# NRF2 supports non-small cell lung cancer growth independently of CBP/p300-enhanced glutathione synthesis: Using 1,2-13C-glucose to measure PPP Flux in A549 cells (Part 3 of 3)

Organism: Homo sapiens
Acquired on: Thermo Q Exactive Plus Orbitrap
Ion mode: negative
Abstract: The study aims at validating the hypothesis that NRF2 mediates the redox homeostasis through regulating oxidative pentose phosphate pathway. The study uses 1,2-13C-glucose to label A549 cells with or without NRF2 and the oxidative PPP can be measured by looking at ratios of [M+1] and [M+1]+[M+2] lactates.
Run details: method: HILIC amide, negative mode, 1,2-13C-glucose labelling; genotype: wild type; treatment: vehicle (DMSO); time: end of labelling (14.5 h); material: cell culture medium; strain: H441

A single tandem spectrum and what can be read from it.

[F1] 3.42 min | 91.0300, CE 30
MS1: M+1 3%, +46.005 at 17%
(50.002, 6) C3N- (loss of C2H3N); (64.018, 1) C4H2N- (loss of HCN); (89.014, 1); (91.029, 100) precursor
ID: Ion C5H3N2-, likely [M-H]- of C5H4N2; structure open.
Chance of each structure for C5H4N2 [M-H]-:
  Pyrrole-2-carbonitrile, N#Cc1ccc[nH]1: 21%
  1H-pyrrole-3-carbonitrile, N#Cc1cc[nH]c1: 5%
  pent-2-enedinitrile, N#CC=CCC#N: 5%
  other: 69%
